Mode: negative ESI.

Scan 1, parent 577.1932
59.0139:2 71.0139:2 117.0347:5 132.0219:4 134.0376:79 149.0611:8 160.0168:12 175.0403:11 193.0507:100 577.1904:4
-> C28H33O13-; most likely C28H34O13 as [M-H]-. No structure assigned. Class: Cinnamic acids and derivatives. Confidence 0.99. CE 27.5.
Annotated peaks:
  117.0347 = C8H5O-
  134.0376 = C8H6O2-•
  149.0611 = C9H9O2-
  175.0403 = C10H7O3-
  193.0507 = C10H9O4-
  577.1904 = precursor

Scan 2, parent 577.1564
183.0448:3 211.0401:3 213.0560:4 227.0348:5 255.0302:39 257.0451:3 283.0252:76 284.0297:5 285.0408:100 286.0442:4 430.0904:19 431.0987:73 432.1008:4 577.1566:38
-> Kaempferitrin, C27H30O14, [M-H]-, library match (level 2). SMILES CC1OC(Oc2cc(O)c3c(=O)c(OC4OC(C)C(O)C(O)C4O)c(-c4ccc(O)cc4)oc3c2)C(O)C(O)C1O Isomers are not excluded. Belongs to Phenylpropanoids and polyketides > Flavonoids. CE 27.5.
Annotated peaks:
  183.0448 = C12H7O2-
  211.0401 = C13H7O3-
  213.0560 = C13H9O3-
  227.0348 = C13H7O4-
  257.0451 = C14H9O5-
  285.0408 = C15H9O6-
  430.0904 = C21H18O10-•
  431.0987 = C21H19O10-
  577.1566 = precursor

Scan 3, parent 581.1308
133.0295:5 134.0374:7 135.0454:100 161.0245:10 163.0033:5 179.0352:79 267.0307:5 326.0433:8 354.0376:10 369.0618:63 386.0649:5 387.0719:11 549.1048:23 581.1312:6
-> C29H25O13-; most likely C29H26O13 as [M-H]-. No structure assigned. Confidence 0.98. CE 27.5.
Annotated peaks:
  133.0295 = C8H5O2-
  135.0454 = C8H7O2-
  161.0245 = C9H5O3-
  179.0352 = C9H7O4-
  354.0376 = C18H10O8-•
  369.0618 = C19H13O8-
  387.0719 = C19H15O9-
  549.1048 = C28H21O12- loss of CH4O
  581.1312 = precursor

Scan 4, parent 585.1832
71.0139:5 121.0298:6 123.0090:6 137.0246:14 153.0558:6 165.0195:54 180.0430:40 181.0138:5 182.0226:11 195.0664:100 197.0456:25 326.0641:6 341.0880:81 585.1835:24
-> C26H33O15-; most likely C26H34O15 as [M-H]-. No structure assigned. Class: Tannins. Confidence 0.99. CE 27.5.
Candidates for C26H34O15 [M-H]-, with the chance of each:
  COc1cc(C(=O)OCC2OC(OC(CO)C(O)c3cc(OC)c(O)c(OC)c3)C(O)C(O)C2O)cc(OC)c1O, p=0.15
  COc1cc(C(=O)OCC2OC(Oc3c(OC)cc(C(O)C(O)CO)cc3OC)C(O)C(O)C2O)cc(OC)c1O (in silico), p=0.06
  something else, p=0.79
Annotated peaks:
  71.0139 = C3H3O2-
  121.0298 = C7H5O2-
  137.0246 = C7H5O3-
  153.0558 = C8H9O3-
  165.0195 = C8H5O4-
  180.0430 = C9H8O4-•
  181.0138 = C8H5O5-
  182.0226 = C8H6O5-•
  195.0664 = C10H11O4-
  197.0456 = C9H9O5-
  341.0880 = C15H17O9-
  585.1835 = precursor

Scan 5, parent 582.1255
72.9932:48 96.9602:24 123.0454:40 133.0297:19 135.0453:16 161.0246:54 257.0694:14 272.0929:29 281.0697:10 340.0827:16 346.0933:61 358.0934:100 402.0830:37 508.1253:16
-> C28H24NO13-; most likely C28H25NO13 as [M-H]-. No structure assigned. Confidence 0.99. CE 27.5.
Annotated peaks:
  72.9932 = C2HO3-
  123.0454 = C7H7O2-
  133.0297 = C8H5O2-
  135.0453 = C8H7O2-
  161.0246 = C9H5O3-
  257.0694 = C14H11NO4-•
  272.0929 = C15H14NO4-
  281.0697 = C16H11NO4-•
  340.0827 = C18H14NO6-
  346.0933 = C17H16NO7-
  358.0934 = C18H16NO7-
  402.0830 = C19H16NO9-
  508.1253 = C26H22NO10- loss of C2H2O3

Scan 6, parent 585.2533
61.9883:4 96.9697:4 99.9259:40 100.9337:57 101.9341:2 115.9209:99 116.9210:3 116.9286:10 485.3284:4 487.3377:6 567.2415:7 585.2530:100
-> No confident match or formula. CE 27.5.

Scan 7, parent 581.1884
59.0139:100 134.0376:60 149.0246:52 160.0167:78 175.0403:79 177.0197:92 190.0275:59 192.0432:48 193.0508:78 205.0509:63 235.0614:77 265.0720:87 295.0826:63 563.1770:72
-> C27H33O14-; most likely C27H34O14 as [M-H]-. No structure assigned. Confidence 0.96. CE 27.5.
Annotated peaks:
  59.0139 = C2H3O2-
  134.0376 = C8H6O2-•
  149.0246 = C8H5O3-
  175.0403 = C10H7O3-
  177.0197 = C9H5O4-
  190.0275 = C10H6O4-•
  192.0432 = C10H8O4-•
  193.0508 = C10H9O4-
  205.0509 = C11H9O4-
  235.0614 = C12H11O5-
  265.0720 = C13H13O6-
  295.0826 = C14H15O7-
  563.1770 = C27H31O13- loss of H2O

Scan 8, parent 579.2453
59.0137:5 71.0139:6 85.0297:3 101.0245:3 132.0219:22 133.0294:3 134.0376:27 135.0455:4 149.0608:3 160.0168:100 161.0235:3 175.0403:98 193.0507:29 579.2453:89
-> C29H39O12-; most likely C29H40O12 as [M-H]-. No structure assigned. Confidence 0.95. CE 27.5.
Annotated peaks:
  59.0137 = C2H3O2-
  71.0139 = C3H3O2-
  134.0376 = C8H6O2-•
  175.0403 = C10H7O3-
  193.0507 = C10H9O4-
  579.2453 = precursor

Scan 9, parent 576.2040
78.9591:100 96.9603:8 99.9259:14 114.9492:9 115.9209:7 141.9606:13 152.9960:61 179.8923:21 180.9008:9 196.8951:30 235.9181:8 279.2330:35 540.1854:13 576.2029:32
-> Not annotated. CE 27.5.

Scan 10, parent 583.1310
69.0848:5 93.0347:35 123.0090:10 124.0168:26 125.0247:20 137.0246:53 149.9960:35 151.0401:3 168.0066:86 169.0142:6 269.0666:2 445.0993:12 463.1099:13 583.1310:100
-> C25H27O16-; most likely C25H28O16 as [M-H]-. No structure assigned. Confidence 0.98. CE 27.5.
Annotated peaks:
  93.0347 = C6H5O-
  124.0168 = C6H4O3-•
  125.0247 = C6H5O3-
  137.0246 = C7H5O3-
  168.0066 = C7H4O5-•
  169.0142 = C7H5O5-
  445.0993 = C18H21O13-
  463.1099 = C18H23O14-
  583.1310 = precursor

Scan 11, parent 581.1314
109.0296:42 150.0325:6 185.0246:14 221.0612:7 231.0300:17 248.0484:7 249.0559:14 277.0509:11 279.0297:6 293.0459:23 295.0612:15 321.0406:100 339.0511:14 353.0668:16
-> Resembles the [M-H]- spectrum of Monomethyl lithospermate (COC(=O)C1c2c(C=CC(=O)OC(Cc3ccc(O)c(O)c3)C(=O)O)ccc(O)c2OC1c1ccc(O)c(O)c1, m/z 551.1195); the precursor differs by +CH2O. (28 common, 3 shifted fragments) So [M-H]- of C29H26O13. Treat the relationship as a lead only. CE 27.5.
Annotated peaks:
  109.0296 = C6H5O2-
  221.0612 = C15H9O2-
  231.0300 = C12H7O5-
  249.0559 = C16H9O3-
  277.0509 = C17H9O4-
  293.0459 = C17H9O5-
  295.0612 = C17H11O5-
  339.0511 = C18H11O7-
  353.0668 = C19H13O7-

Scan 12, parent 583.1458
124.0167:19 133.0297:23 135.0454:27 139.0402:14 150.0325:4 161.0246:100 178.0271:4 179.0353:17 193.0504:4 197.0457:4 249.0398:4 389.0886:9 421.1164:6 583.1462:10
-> C29H27O13-; most likely C29H28O13 as [M-H]-. No structure assigned. Confidence 0.82. CE 27.5.
Annotated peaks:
  124.0167 = C6H4O3-•
  133.0297 = C8H5O2-
  135.0454 = C8H7O2-
  139.0402 = C7H7O3-
  161.0246 = C9H5O3-
  179.0353 = C9H7O4-
  197.0457 = C9H9O5-
  389.0886 = C19H17O9-
  583.1462 = precursor

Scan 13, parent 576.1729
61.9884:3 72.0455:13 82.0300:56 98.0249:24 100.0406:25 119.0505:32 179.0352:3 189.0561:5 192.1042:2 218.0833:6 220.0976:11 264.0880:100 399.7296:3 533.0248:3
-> Level 4: C27H31NO13 | [M-H]-. CE 27.5.
Annotated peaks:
  72.0455 = C3H6NO-
  82.0300 = C4H4NO-
  98.0249 = C4H4NO2-
  100.0406 = C4H6NO2-
  119.0505 = C8H7O-
  189.0561 = C11H9O3-
  218.0833 = C12H12NO3-
  220.0976 = C12H14NO3-
  264.0880 = C13H14NO5-

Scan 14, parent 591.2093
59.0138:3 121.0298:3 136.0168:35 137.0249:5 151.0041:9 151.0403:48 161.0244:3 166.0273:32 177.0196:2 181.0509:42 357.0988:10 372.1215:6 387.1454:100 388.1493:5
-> C29H35O13-; most likely C29H36O13 as [M-H]-. No structure assigned. Class: Lignan glycosides. Confidence 0.99. CE 27.5.
Annotated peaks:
  136.0168 = C7H4O3-•
  137.0249 = C7H5O3-
  151.0403 = C8H7O3-
  166.0273 = C8H6O4-•
  181.0509 = C9H9O4-
  357.0988 = C19H17O7-
  387.1454 = C21H23O7-

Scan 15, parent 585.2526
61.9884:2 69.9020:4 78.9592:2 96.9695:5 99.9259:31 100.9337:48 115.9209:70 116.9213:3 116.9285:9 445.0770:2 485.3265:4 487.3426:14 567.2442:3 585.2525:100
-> No confident match or formula. CE 27.5.

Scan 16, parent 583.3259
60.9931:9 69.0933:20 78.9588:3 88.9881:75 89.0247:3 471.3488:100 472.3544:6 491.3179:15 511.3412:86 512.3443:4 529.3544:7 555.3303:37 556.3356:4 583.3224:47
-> No annotation. CE 27.5.

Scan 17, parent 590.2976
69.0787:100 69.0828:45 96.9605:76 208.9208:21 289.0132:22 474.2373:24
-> No confident match or formula. CE 27.5.

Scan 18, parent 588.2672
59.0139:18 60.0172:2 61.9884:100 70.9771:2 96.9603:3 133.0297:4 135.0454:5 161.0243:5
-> Unknown. CE 27.5.

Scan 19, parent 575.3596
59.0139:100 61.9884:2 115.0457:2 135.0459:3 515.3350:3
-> No annotation. CE 27.5.

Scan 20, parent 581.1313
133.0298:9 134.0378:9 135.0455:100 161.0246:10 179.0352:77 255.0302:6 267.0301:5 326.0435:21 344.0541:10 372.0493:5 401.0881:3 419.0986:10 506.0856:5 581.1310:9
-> C29H25O13-; most likely C29H26O13 as [M-H]-. No structure assigned. Confidence 0.95. CE 27.5.
Annotated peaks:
  133.0298 = C8H5O2-
  135.0455 = C8H7O2-
  161.0246 = C9H5O3-
  179.0352 = C9H7O4-
  326.0435 = C17H10O7-•
  419.0986 = C20H19O10-
  581.1310 = precursor

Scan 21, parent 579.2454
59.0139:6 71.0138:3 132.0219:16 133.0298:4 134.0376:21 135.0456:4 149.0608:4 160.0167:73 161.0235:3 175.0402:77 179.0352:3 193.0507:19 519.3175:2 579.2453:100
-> C29H39O12-; most likely C29H40O12 as [M-H]-. No structure assigned. Confidence 0.95. CE 27.5.
Annotated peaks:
  59.0139 = C2H3O2-
  133.0298 = C8H5O2-
  134.0376 = C8H6O2-•
  135.0456 = C8H7O2-
  149.0608 = C9H9O2-
  175.0402 = C10H7O3-
  193.0507 = C10H9O4-
  579.2453 = precursor

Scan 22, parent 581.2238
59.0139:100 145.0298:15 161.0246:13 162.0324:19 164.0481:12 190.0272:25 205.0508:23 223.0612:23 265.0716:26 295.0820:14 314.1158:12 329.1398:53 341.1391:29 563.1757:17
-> C28H37O13- fits the precursor and fragments; [M-H]- of C28H38O13. Structure not assigned. CE 27.5.
Annotated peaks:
  59.0139 = C2H3O2-
  145.0298 = C9H5O2-
  161.0246 = C9H5O3-
  162.0324 = C9H6O3-•
  164.0481 = C9H8O3-•
  190.0272 = C10H6O4-•
  205.0508 = C11H9O4-
  223.0612 = C11H11O5-
  265.0716 = C13H13O6-
  295.0820 = C14H15O7-
  314.1158 = C18H18O5-•
  329.1398 = C19H21O5-
  341.1391 = C20H21O5-

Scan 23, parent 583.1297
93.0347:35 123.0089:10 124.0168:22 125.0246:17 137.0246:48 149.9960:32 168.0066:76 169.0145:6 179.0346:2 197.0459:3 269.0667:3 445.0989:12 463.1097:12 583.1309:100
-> C25H27O16-; most likely C25H28O16 as [M-H]-. No structure assigned. Confidence 0.98. CE 27.5.
Annotated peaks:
  93.0347 = C6H5O-
  124.0168 = C6H4O3-•
  125.0246 = C6H5O3-
  137.0246 = C7H5O3-
  168.0066 = C7H4O5-•
  169.0145 = C7H5O5-
  445.0989 = C18H21O13-
  463.1097 = C18H23O14-
  583.1309 = precursor

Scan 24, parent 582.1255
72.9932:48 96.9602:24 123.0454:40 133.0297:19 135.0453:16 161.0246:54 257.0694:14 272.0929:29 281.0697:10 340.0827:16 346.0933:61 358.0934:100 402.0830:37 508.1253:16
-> C28H24NO13-; most likely C28H25NO13 as [M-H]-. No structure assigned. Confidence 0.99. CE 27.5.
Annotated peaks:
  72.9932 = C2HO3-
  123.0454 = C7H7O2-
  133.0297 = C8H5O2-
  135.0453 = C8H7O2-
  161.0246 = C9H5O3-
  257.0694 = C14H11NO4-•
  272.0929 = C15H14NO4-
  281.0697 = C16H11NO4-•
  340.0827 = C18H14NO6-
  346.0933 = C17H16NO7-
  358.0934 = C18H16NO7-
  402.0830 = C19H16NO9-
  508.1253 = C26H22NO10- loss of C2H2O3

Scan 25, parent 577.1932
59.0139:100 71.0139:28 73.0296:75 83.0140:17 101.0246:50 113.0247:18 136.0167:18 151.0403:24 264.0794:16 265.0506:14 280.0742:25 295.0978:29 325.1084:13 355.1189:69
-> C28H33O13-; most likely C28H34O13 as [M-H]-. No structure assigned. Confidence 0.95. CE 27.5.
Annotated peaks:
  59.0139 = C2H3O2-
  71.0139 = C3H3O2-
  73.0296 = C3H5O2-
  83.0140 = C4H3O2-
  101.0246 = C4H5O3-
  113.0247 = C5H5O3-
  136.0167 = C7H4O3-•
  151.0403 = C8H7O3-
  264.0794 = C17H12O3-•
  265.0506 = C16H9O4-
  280.0742 = C17H12O4-•
  295.0978 = C18H15O4-
  325.1084 = C19H17O5-
  355.1189 = C20H19O6-

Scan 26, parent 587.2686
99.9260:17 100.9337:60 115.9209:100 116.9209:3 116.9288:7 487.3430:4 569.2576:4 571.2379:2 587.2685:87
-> Unknown. CE 27.5.

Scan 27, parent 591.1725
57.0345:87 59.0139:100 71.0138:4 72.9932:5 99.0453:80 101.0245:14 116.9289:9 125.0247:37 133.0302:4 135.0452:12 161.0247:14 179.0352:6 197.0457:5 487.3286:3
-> Ion formula C28H31O14-; adduct and structure open. Confidence 0.91. CE 27.5.
Annotated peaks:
  57.0345 = C3H5O-
  59.0139 = C2H3O2-
  71.0138 = C3H3O2-
  72.9932 = C2HO3-
  99.0453 = C5H7O2-
  101.0245 = C4H5O3-
  125.0247 = C6H5O3-
  135.0452 = C8H7O2-
  161.0247 = C9H5O3-
  179.0352 = C9H7O4-
  197.0457 = C9H9O5-

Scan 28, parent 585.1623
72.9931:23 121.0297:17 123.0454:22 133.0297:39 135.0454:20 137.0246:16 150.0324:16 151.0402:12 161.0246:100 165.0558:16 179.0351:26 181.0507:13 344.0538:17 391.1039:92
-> C29H29O13-; most likely C29H30O13 as [M-H]-. No structure assigned. Confidence 0.99. CE 27.5.
Annotated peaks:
  72.9931 = C2HO3-
  121.0297 = C7H5O2-
  123.0454 = C7H7O2-
  133.0297 = C8H5O2-
  135.0454 = C8H7O2-
  137.0246 = C7H5O3-
  150.0324 = C8H6O3-•
  151.0402 = C8H7O3-
  161.0246 = C9H5O3-
  165.0558 = C9H9O3-
  179.0351 = C9H7O4-
  181.0507 = C9H9O4-
  344.0538 = C17H12O8-•
  391.1039 = C19H19O9-

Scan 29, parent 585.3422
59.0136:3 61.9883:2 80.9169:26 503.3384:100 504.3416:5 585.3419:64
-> Unknown. CE 27.5.

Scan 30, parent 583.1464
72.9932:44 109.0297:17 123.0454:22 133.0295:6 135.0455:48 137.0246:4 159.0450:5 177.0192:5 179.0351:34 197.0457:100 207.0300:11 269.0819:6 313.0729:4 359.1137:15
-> C29H27O13-; most likely C29H28O13 as [M-H]-. No structure assigned. Confidence 0.99. CE 27.5.
Annotated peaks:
  72.9932 = C2HO3-
  109.0297 = C6H5O2-
  123.0454 = C7H7O2-
  133.0295 = C8H5O2-
  135.0455 = C8H7O2-
  159.0450 = C10H7O2-
  177.0192 = C9H5O4-
  179.0351 = C9H7O4-
  197.0457 = C9H9O5-
  207.0300 = C10H7O5-
  269.0819 = C16H13O4-
  359.1137 = C19H19O7-

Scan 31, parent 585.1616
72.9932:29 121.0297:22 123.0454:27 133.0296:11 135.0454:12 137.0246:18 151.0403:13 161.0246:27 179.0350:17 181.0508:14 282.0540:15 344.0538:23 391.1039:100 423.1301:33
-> Ion formula C29H29O13-; adduct and structure open. Confidence 1.00. CE 27.5.
Annotated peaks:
  72.9932 = C2HO3-
  121.0297 = C7H5O2-
  123.0454 = C7H7O2-
  133.0296 = C8H5O2-
  135.0454 = C8H7O2-
  137.0246 = C7H5O3-
  151.0403 = C8H7O3-
  161.0246 = C9H5O3-
  179.0350 = C9H7O4-
  181.0508 = C9H9O4-
  282.0540 = C16H10O5-•
  344.0538 = C17H12O8-•
  391.1039 = C19H19O9-
  423.1301 = C20H23O10-

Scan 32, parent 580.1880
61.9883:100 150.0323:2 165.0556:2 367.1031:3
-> Precursor ion composition C23H34NO16-; no structure assigned. CE 27.5.

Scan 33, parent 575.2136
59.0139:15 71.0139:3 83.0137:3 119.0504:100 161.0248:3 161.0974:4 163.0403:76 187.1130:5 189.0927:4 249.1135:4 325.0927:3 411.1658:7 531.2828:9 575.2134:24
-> Ion formula C29H35O12-; adduct and structure open. Confidence 0.96. CE 27.5.
Annotated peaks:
  59.0139 = C2H3O2-
  119.0504 = C8H7O-
  161.0974 = C11H13O-
  163.0403 = C9H7O3-
  187.1130 = C13H15O-
  411.1658 = C20H27O9-
  575.2134 = precursor
